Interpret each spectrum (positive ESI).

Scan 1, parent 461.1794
**0-10%** 71.0491 / 83.0490 [C5H7O+] / 95.0490 [C6H7O+] / 97.0647 / 135.0439 [C8H7O2+] / 137.0597 [C8H9O2+] / 141.0544 [C7H9O3+] / 177.0907 [C11H13O2+] / 191.1064 / 204.1098 / 219.1014 / 280.2630
**10-30%** 81.0334 [C5H5O+] / 99.0439 [C5H7O2+] / 247.0960 [C14H15O4+] / 265.1066 [C14H17O5+] / 461.1798 [precursor]
**30-100%** 139.0388 [C7H7O3+] / 203.1064 [C13H15O2+]
Interpretation: Best ion formula, uncertain: C24H29O9+. (p = 0.78). It comes off at 5.5 min.

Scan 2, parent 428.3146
**0-10%** 81.0698 [C6H9+] / 93.0697 [C7H9+] / 95.0853 [C7H11+] / 105.0697 [C8H9+] / 107.0853 [C8H11+] / 109.1010 [C8H13+] / 119.0854 [C9H11+] / 121.1010 / 133.1010 [C10H13+] / 135.1166 [C10H15+] / 145.1008 [C11H13+] / 147.1165 [C11H15+] / 157.1009 [C12H13+] / 159.1166 [C12H15+] / 161.1322 [C12H17+] / 173.1322 [C13H17+] / 215.1427 [C15H19O+] / 301.2154 [C20H29O2+] / 370.2810
**10-30%** 351.2675 [C25H35O+ (C2H7NO2 lost)]
**30-100%** 369.2779 [C25H37O2+ (C2H5NO lost)] / 428.3154 [precursor]
Interpretation: Ion formula C27H42NO3+; adduct and structure open. (p = 0.93). It comes off at 5.7 min.

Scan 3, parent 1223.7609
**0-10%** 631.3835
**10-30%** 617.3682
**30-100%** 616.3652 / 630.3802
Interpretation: Unknown. It comes off at 5.8 min.

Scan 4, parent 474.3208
**0-10%** 55.0545 [C4H7+] / 69.0699 [C5H9+] / 70.0652 [C4H8N+] / 81.0698 [C6H9+] / 83.0490 [C5H7O+] / 95.0855 [C7H11+] / 100.0756 [C5H10NO+] / 101.0596 [C5H9O2+] / 109.0283 [C6H5O2+] / 109.1011 [C8H13+] / 129.0544 [C6H9O3+] / 137.0231 [C7H5O3+] / 161.0596 [C10H9O2+] / 179.0700 [C10H11O3+] / 183.0287 [C8H7O5+] / 279.2508 / 290.2469 [C19H32NO+] / 360.2891 [C23H38NO2+] / 434.2253 / 456.3120
**10-30%** 278.2473 [C18H32NO+]
**30-100%** 474.3205 [precursor]
Interpretation: Best ion formula, uncertain: C28H44NO5+. (p = 0.87). It comes off at 6.1 min.

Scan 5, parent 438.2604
**0-10%** 69.0699 [C5H9+] / 81.0699 [C6H9+] / 83.0852 [C6H11+] / 95.0854 [C7H11+] / 97.0645 [C6H9O+] / 107.0854 [C8H11+] / 109.1012 [C8H13+] / 119.0852 [C9H11+] / 121.1012 / 123.1166 [C9H15+] / 135.1165 [C10H15+] / 223.0763 / 257.1870 [C16H26NaO+] / 283.1681 [C19H23O2+] / 306.2789 / 366.2026 [C21H29NNaO3+ (C4H8O lost)] / 373.2257 / 393.2215 / 421.2534
**10-30%** 222.0732 [C9H13NNaO4+] / 420.2500 [C25H35NNaO3+ (H2O lost)]
**30-100%** 438.2603 [precursor]
Interpretation: Likely formula C25H37NO4 ([M+Na]+, ion C25H37NNaO4+). (p = 0.96). It comes off at 6.1 min.
Candidates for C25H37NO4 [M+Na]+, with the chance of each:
CC=C(C)C1C=CC2CC(C)CC(C)C2C1C(O)=C1C(=O)NC(CC(C)(C)O)C1=O 34%
CC1CC(C)C2C(C=CC(C3(C)OC3C)C2C(=O)C2=C(O)C(C(C)C)N(C)C2=O)C1 12%
other 54%

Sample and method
Species: Alternaria
MS platform: Q Exactive
Study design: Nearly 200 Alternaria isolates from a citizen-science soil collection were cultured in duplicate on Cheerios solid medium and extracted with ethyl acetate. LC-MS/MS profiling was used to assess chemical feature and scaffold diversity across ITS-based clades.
Material: fungal culture extract
Extract: ethyl acetate
Method: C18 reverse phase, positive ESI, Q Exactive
Time: 3 weeks
Study: Chemical and Genetic Fungal Diversity
MassIVE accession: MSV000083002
